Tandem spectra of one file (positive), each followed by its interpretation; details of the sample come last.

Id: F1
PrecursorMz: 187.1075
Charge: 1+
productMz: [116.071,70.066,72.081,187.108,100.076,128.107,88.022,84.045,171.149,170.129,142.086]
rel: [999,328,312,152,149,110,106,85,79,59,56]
label: ["C5H10NO2+ loss of C3H5NO","C4H8N+ loss of C4H7NO3","C4H10N+ loss of C4H5NO3","C8H15N2O3+ precursor","C5H10NO+ loss of C3H5NO2","C7H14NO+ loss of CHNO2",null,"C4H6NO+ loss of C4H9NO2",null,null,"C7H12NO2+ loss of CH3NO"]
Result: Composition C8H15N2O3+; not identified further. Likely class: Carboxylic acids and derivatives. Possibly formed in the source. RT = 0.9 min CE 30.

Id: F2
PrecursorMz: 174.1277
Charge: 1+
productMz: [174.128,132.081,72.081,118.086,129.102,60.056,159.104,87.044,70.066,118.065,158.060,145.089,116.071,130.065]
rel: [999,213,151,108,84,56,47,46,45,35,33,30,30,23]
label: ["C12H16N+ precursor","C9H10N+ loss of C3H6","C4H10N+ loss of C8H6",null,null,null,"C11H13N+•",null,"C4H8N+ loss of C8H8","C8H8N+ loss of C4H8",null,"C10H11N+•",null,"C9H8N+ loss of C3H8"]
Result: Composition C12H16N+; not identified further. RT = 1.8 min CE 30.
Structure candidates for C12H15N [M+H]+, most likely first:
  2,2,4-Trimethyl-1,2-dihydroquinoline, CC1=CC(C)(C)Nc2ccccc21: 0.31
  none of these: 0.69

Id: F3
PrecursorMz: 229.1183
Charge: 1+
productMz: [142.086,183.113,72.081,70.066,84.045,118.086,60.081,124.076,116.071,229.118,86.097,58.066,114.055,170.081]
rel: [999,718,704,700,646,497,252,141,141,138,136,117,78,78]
label: ["C7H12NO2+ loss of C3H5NO2","C9H15N2O2+ loss of CH2O2","C4H10N+ loss of C6H7NO4","C4H8N+ loss of C6H9NO4","C4H6NO+ loss of C6H11NO3","C5H12NO2+ loss of C5H5NO2","C3H10N+ loss of C7H7NO4","C7H10NO+ loss of C3H7NO3","C5H10NO2+ loss of C5H7NO2","C10H17N2O4+ precursor","C5H12N+ loss of C5H5NO4","C3H8N+ loss of C7H9NO4","C5H8NO2+ loss of C5H9NO2","C8H12NO3+ loss of C2H5NO"]
Result: Composition C10H17N2O4+; not identified further. Likely class: Carboxylic acids and derivatives. RT = 1.5 min CE 30.

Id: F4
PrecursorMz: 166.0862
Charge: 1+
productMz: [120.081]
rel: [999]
label: ["C8H10N+ loss of CH2O2"]
Result: Putatively Phenylalanine (C9H11NO2, [M+H]+): NC(Cc1ccccc1)C(=O)O A positional isomer or stereoisomer could give the same spectrum. Compound class: Organic acids and derivatives / Carboxylic acids and derivatives. RT = 1.5 min CE 30.

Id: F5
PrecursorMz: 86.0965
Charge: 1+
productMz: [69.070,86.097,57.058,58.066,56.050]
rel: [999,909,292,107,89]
label: ["C5H9+ loss of NH3","C5H12N+ precursor",null,"C3H8N+ loss of C2H4","C3H6N+ loss of C2H6"]
Result: Composition C5H12N+; not identified further. RT = 1.4 min CE 30.

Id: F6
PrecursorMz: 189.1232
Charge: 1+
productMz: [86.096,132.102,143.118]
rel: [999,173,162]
label: ["C5H12N+ loss of C3H5NO3","C6H14NO2+ loss of C2H3NO","C7H15N2O+ loss of CH2O2"]
Result: Ion C8H17N2O3+, likely [M+H]+ of C8H16N2O3; structure open. Likely class: Carboxylic acids and derivatives. RT = 2.1 min CE 30.
Structure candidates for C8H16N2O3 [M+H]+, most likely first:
  Gly-Ile, CCC(C)C(NC(=O)CN)C(=O)O: 0.16
  Gly-Leu, CC(C)CC(NC(=O)CN)C(=O)O: 0.12
  none of these: 0.72

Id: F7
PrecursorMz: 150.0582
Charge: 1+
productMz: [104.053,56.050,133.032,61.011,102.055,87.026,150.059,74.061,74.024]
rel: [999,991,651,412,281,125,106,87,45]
label: ["C4H10NS+ loss of CH2O2","C3H6N+ loss of C2H6O2S","C5H9O2S+ loss of NH3","C2H5S+ loss of C3H7NO2","C4H8NO2+ loss of CH4S","C4H7S+ loss of CH5NO2","C5H12NO2S+ precursor","C3H8NO+ loss of C2H4OS","C2H4NO2+ loss of C3H8S"]
Result: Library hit: Methionine; C5H11NO2S; [M+H]+; C(CSC)C(N)C(=O)O. (Carboxylic acids and derivatives). RT = 1.4 min CE 30.

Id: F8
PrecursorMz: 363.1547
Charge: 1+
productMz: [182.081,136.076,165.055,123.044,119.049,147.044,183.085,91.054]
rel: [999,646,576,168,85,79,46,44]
label: ["C9H12NO3+ loss of C9H11NO3","C8H10NO+","C9H9O3+ loss of C9H14N2O3","C7H7O2+","C8H7O+","C9H7O2+",null,"C7H7+"]
Result: Composition C18H23N2O6+; not identified further. Likely class: Carboxylic acids and derivatives. RT = 1.4 min CE 30.

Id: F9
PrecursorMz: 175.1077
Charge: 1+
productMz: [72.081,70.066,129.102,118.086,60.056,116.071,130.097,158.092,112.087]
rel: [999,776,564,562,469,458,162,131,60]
label: ["C4H10N+ loss of C3H5NO3","C4H8N+ loss of C3H7NO3","C6H13N2O+ loss of CH2O2","C5H12NO2+ loss of C2H3NO",null,"C5H10NO2+ loss of C2H5NO",null,null,null]
Result: [M+H]+ of C7H14N2O3. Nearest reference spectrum Gly-Val, CC(C)C(NC(=O)CN)C(=O)O; the fit is partial, so an isomer is as likely. Compound class: Carboxylic acids and derivatives. RT = 0.9 min CE 30.

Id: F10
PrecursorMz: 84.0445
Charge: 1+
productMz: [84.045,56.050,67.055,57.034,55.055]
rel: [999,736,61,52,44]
label: ["C4H6NO+ precursor","C3H6N+ loss of CO",null,"C3H5O+ loss of HCN",null]
Result: Composition C4H6NO+; not identified further. Possibly formed in the source. RT = 1.0 min CE 30.

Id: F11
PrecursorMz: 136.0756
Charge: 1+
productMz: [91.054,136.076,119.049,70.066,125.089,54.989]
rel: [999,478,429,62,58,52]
label: ["C7H7+ loss of CH3NO","C8H10NO+ precursor","C8H7O+ loss of NH3","C4H8N+ loss of C4H2O",null,null]
Result: Composition C8H10NO+; not identified further. Possibly formed in the source. RT = 1.3 min CE 30.

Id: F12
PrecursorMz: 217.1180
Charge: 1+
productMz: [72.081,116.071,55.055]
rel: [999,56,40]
label: ["C4H10N+ loss of C5H7NO4","C5H10NO2+ loss of C4H7NO2","C4H7+ loss of C5H10N2O4"]
Result: Ion C9H17N2O4+, likely [M+H]+ of C9H16N2O4; structure open. Likely class: Carboxylic acids and derivatives. RT = 1.0 min CE 30.
Structure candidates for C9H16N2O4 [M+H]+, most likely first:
  H-thr-pro-oh, CC(O)C(N)C(=O)N1CCCC1C(=O)O: 0.30
  none of these: 0.70

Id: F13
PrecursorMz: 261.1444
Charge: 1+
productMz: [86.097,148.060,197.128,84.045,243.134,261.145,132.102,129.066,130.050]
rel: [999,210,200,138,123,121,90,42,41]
label: ["C5H12N+ loss of C6H9NO5","C5H10NO4+ loss of C6H11NO","C10H17N2O2+ loss of CH2O2 + H2O","C4H6NO+ loss of C7H15NO4","C11H19N2O4+ loss of H2O","C11H21N2O5+ precursor","C6H14NO2+ loss of C5H7NO3","C5H9N2O2+ loss of C6H12O3","C5H8NO3+ loss of C6H13NO2"]
Result: Ion C11H21N2O5+, likely [M+H]+ of C11H20N2O5; structure open. Likely class: Carboxylic acids and derivatives. RT = 1.8 min CE 30.
Structure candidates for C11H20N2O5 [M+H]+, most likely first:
  Glu-Leu, CC(C)CC(NC(=O)C(N)CCC(=O)O)C(=O)O: 0.13
  glutamylisoleucine, CCC(C)C(NC(=O)C(N)CCC(=O)O)C(=O)O: 0.10
  none of these: 0.77

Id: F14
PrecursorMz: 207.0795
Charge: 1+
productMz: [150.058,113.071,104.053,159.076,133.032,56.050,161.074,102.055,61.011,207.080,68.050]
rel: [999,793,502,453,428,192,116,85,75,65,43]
label: ["C5H12NO2S+ loss of C2H3NO","C5H9N2O+ loss of C2H6O2S","C4H10NS+ loss of C3H5NO3","C6H11N2O3+ loss of CH4S","C5H9O2S+ loss of C2H6N2O","C3H6N+ loss of C4H9NO3S","C6H13N2OS+ loss of CH2O2","C4H8NO2+ loss of C3H7NOS","C2H5S+ loss of C5H10N2O3","C7H15N2O3S+ precursor","C4H6N+ loss of C3H9NO3S"]
Result: Glycyl-dl-methionine, C7H14N2O3S, [M+H]+, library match (level 2). SMILES CSCCC(NC(=O)CN)C(=O)O Stereochemistry is not determined. (Organic acids and derivatives / Carboxylic acids and derivatives). RT = 1.6 min CE 30.

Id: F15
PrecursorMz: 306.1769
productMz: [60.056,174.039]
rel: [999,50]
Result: Unknown. RT = 1.6 min CE 30.

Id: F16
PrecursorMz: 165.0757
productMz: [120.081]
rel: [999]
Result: No annotation. RT = 1.9 min CE 30.

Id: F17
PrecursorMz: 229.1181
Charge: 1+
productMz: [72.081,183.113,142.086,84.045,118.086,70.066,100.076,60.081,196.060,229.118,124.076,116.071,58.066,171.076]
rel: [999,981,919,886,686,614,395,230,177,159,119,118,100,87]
label: ["C4H10N+ loss of C6H7NO4","C9H15N2O2+ loss of CH2O2","C7H12NO2+ loss of C3H5NO2","C4H6NO+ loss of C6H11NO3","C5H12NO2+ loss of C5H5NO2","C4H8N+ loss of C6H9NO4","C5H10NO+ loss of C5H7NO3","C3H10N+ loss of C7H7NO4",null,"C10H17N2O4+ precursor","C7H10NO+ loss of C3H7NO3","C5H10NO2+ loss of C5H7NO2","C3H8N+ loss of C7H9NO4","C7H11N2O3+ loss of C3H6O"]
Result: Composition C10H17N2O4+; not identified further. Likely class: Carboxylic acids and derivatives. RT = 0.9 min CE 30.

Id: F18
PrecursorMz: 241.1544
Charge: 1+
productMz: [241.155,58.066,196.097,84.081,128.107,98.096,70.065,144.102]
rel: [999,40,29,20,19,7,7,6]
label: ["C12H21N2O3+ precursor","C3H8N+ loss of C9H13NO3","C10H14NO3+ loss of C2H7N","C5H10N+ loss of C7H11NO3","C7H14NO+ loss of C5H7NO2","C6H12N+ loss of C6H9NO3","C4H8N+ loss of C8H13NO3","C7H14NO2+ loss of C5H7NO"]
Result: Composition C12H21N2O3+; not identified further. Likely class: Carboxylic acids and derivatives. RT = 1.4 min CE 30.
Structure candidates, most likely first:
  N,N-dimethyl-prolyl-proline, C[N+]1(C)CCCC1C(=O)N1CCCC1C(=O)O as [M]+: 0.30
  CN(C)CCC=CC(=O)N1CCCC1C(=O)O as [M+H]+ (in silico): 0.03
  none of these: 0.67

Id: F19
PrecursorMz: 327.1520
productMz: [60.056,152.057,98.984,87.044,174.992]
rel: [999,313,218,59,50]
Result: No confident match or formula. RT = 1.6 min CE 30.

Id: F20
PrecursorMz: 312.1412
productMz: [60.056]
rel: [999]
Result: No annotation. RT = 1.6 min CE 30.

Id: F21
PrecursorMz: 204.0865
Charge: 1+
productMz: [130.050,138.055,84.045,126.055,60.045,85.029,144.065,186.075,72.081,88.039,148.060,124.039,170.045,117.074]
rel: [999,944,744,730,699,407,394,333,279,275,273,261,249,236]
label: ["C5H8NO3+ loss of C3H6O2","C7H8NO2+ loss of CH6O3","C4H6NO+ loss of C4H8O4","C6H8NO2+ loss of C2H6O3","C2H6NO+ loss of C6H8O4","C4H5O2+ loss of C4H9NO3","C6H10NO3+ loss of C2H4O2",null,"C4H10N+ loss of C4H4O5","C3H6NO2+ loss of C5H8O3","C5H10NO4+ loss of C3H4O","C6H6NO2+ loss of C2H8O3","C7H8NO4+ loss of CH6O",null]
Result: Composition C8H14NO5+; not identified further. RT = 1.0 min CE 30.
Structure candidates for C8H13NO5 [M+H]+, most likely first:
  2-(propanoylamino)pentanedioic acid, CCC(=O)NC(CCC(=O)O)C(=O)O: 0.18
  none of these: 0.82

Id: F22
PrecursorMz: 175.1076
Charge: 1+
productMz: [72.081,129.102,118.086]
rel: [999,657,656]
label: ["C4H10N+ loss of C3H5NO3","C6H13N2O+ loss of CH2O2","C5H12NO2+ loss of C2H3NO"]
Result: [M+H]+ of Gly-Val (C7H14N2O3); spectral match. CC(C)C(NC(=O)CN)C(=O)O Could also be CC(CC(N)=O)NC(C)C(=O)O. Compound class: Organic acids and derivatives > Carboxylic acids and derivatives. RT = 1.5 min CE 30.

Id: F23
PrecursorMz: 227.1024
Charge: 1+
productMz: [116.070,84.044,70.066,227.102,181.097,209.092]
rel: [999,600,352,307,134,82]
label: ["C5H10NO2+ loss of C5H5NO2","C4H6NO+ loss of C6H9NO3","C4H8N+ pyrrolinium (proline/pyrrolidine immonium)","C10H15N2O4+ precursor","C9H13N2O2+ loss of CH2O2","C10H13N2O3+ loss of H2O"]
Result: PyroGlu-Pro, C10H14N2O4, [M+H]+, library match (level 2). SMILES O=C1CCC(C(=O)N2CCCC2C(=O)O)N1. Class: Organic acids and derivatives > Carboxylic acids and derivatives. RT = 1.3 min CE 30.

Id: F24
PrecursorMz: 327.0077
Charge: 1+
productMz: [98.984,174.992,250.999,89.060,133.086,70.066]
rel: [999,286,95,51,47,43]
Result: Ion formula probably C9H19Cl3O4P+. RT = 2.0 min CE 30.
Structure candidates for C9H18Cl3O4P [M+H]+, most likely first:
  Tris(2-chloropropyl) phosphate, CC(Cl)COP(=O)(OCC(C)Cl)OCC(C)Cl: 0.19
  Tris(1-chloro-2-propyl)phosphate, CC(CCl)OP(=O)(OC(C)CCl)OC(C)CCl: 0.17
  bis(1-chloropropan-2-yl) 2-chloropropyl phosphate, CC(Cl)COP(=O)(OC(C)CCl)OC(C)CCl: 0.06
  1-chloropropan-2-yl bis(2-chloropropyl) phosphate, CC(Cl)COP(=O)(OCC(C)Cl)OC(C)CCl: 0.04
  Tris(3-chloropropyl) phosphate, O=P(OCCCCl)(OCCCCl)OCCCCl: 0.04
  none of these: 0.50

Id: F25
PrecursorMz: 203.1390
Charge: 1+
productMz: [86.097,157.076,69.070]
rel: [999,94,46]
label: ["C5H12N+ loss of C4H7NO3",null,"C5H9+ loss of C4H10N2O3"]
Result: Composition C9H19N2O3+; not identified further. Likely class: Carboxylic acids and derivatives. RT = 1.8 min CE 30.

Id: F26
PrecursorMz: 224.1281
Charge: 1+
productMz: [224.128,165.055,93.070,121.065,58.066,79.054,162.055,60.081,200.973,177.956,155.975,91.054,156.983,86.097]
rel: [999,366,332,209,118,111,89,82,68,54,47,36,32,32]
label: ["C12H18NO3+ precursor","C9H9O3+ loss of C3H9N","C7H9+ loss of C5H9NO3","C8H9O+ loss of C4H9NO2","C3H8N+ loss of C9H10O3","C6H7+ loss of C6H11NO3","C9H8NO2+ loss of C3H10O","C3H10N+ loss of C9H8O3",null,null,null,"C7H7+ loss of C5H11NO3",null,"C5H12N+ loss of C7H6O3"]
Result: Composition C12H18NO3+; not identified further. RT = 1.6 min CE 30.

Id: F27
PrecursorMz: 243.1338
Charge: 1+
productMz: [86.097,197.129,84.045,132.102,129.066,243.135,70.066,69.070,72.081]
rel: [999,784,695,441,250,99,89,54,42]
label: ["C5H12N+ loss of C6H7NO4","C10H17N2O2+ loss of CH2O2","C4H6NO+ loss of C7H13NO3","C6H14NO2+ loss of C5H5NO2","C5H9N2O2+ loss of C6H10O2","C11H19N2O4+ precursor","C4H8N+ loss of C7H11NO4","C5H9+ loss of C6H10N2O4","C4H10N+ loss of C7H9NO4"]
Result: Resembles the [M+H]+ spectrum of Pyroglutamylvaline (CC(C)C(NC(=O)C1CCC(=O)N1)C(=O)O, m/z 229.1183); the precursor differs by +CH2. Ion C11H19N2O4+, neutral C11H18N2O4. Likely change: one more CH2 (methylated form or homolog). Treat the relationship as a lead only. RT = 1.9 min CE 30.

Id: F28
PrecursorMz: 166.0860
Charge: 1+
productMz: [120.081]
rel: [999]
label: ["C8H10N+ phenylalanine immonium"]
Result: Phenylalanine, NC(Cc1ccccc1)C(=O)O; C9H11NO2, [M+H]+. No standard was run. Likely class: Carboxylic acids and derivatives. RT = 1.0 min CE 30.
Structure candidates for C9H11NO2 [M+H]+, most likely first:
  Phenylalanine, NC(Cc1ccccc1)C(=O)O: 0.93
  none of these: 0.07

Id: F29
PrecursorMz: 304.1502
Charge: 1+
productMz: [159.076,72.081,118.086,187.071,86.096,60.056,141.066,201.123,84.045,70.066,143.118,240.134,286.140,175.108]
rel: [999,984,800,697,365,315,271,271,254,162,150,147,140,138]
label: ["C6H11N2O3+ loss of C6H11NO3","C4H10N+","C5H12NO2+ loss of C7H10N2O4","C7H11N2O4+ loss of C5H11NO2","C5H12N+",null,"C6H9N2O2+ loss of C6H13NO4","C9H17N2O3+ loss of C3H5NO3","C4H6NO+","C4H8N+","C7H15N2O+ loss of C5H7NO5","C11H18N3O3+ loss of CH2O2 + H2O","C12H20N3O5+ loss of H2O","C7H15N2O3+ loss of C5H7NO3"]
Result: Ion C12H22N3O6+, likely [M+H]+ of C12H21N3O6; structure open. RT = 1.0 min CE 30.
Structure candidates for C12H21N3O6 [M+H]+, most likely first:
  Asp-Ala-Val, CC(NC(=O)C(N)CC(=O)O)C(=O)NC(C(=O)O)C(C)C: 0.13
  none of these: 0.87

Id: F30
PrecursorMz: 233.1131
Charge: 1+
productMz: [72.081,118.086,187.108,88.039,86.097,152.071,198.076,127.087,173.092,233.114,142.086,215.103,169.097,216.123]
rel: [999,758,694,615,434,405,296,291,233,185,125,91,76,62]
label: ["C4H10N+ loss of C5H7NO5","C5H12NO2+ loss of C4H5NO3","C8H15N2O3+ loss of CH2O2","C3H6NO2+ loss of C6H11NO3","C5H12N+ loss of C4H5NO5","C8H10NO2+ loss of CH7NO3","C9H12NO4+ loss of H2O + NH3","C6H11N2O+ loss of C3H6O4","C7H13N2O3+ loss of C2H4O2","C9H17N2O5+ precursor","C7H12NO2+ loss of C2H5NO3","C9H15N2O4+ loss of H2O","C8H13N2O2+ loss of CH2O2 + H2O",null]
Result: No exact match. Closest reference: aspartylleucine, CC(C)CC(NC(=O)C(N)CC(=O)O)C(=O)O ([M+H]+ 247.1288), shifted by -14.0157 (-CH2). Ion C9H17N2O5+, neutral C9H16N2O5. Reads as one CH2 fewer (demethylated form or lower homolog). The scaffold is a hypothesis. RT = 0.9 min CE 30.

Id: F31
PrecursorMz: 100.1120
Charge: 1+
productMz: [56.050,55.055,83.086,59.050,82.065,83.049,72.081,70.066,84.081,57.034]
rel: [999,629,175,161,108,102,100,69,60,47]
label: ["C3H6N+ loss of C3H8","C4H7+ loss of C2H7N","C6H11+ loss of NH3",null,null,null,"C4H10N+ loss of C2H4","C4H8N+ loss of C2H6","C5H10N+ loss of CH4",null]
Result: Ion C6H14N+, likely [M+H]+ of C6H13N; structure open. RT = 1.1 min CE 30.
Structure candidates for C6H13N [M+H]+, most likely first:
  Cyclohexylamine, NC1CCCCC1: 0.43
  none of these: 0.57

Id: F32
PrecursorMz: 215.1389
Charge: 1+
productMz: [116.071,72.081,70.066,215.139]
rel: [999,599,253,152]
label: ["C5H10NO2+ loss of C5H9NO","C4H10N+ valine immonium","C4H8N+ pyrrolinium (proline/pyrrolidine immonium)","C10H19N2O3+ precursor"]
Result: [M+H]+ of Valylproline (C10H18N2O3); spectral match. CC(C)C(N)C(=O)N1CCCC1C(=O)O. (Organic acids and derivatives / Carboxylic acids and derivatives). RT = 0.9 min CE 30.

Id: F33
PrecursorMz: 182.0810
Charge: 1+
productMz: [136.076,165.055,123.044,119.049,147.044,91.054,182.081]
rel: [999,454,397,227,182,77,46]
label: ["C8H10NO+ loss of CH2O2","C9H9O3+ loss of NH3","C7H7O2+ loss of C2H5NO","C8H7O+ loss of CH5NO2","C9H7O2+ loss of H2O + NH3","C7H7+ loss of C2H5NO3","C9H12NO3+ precursor"]
Result: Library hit: Tyrosine; C9H11NO3; [M+H]+; NC(Cc1ccc(O)cc1)C(=O)O. Belongs to Organic acids and derivatives > Carboxylic acids and derivatives. RT = 1.4 min CE 30.

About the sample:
Instrument: Thermo Scientific Q Exactive Plus
MassIVE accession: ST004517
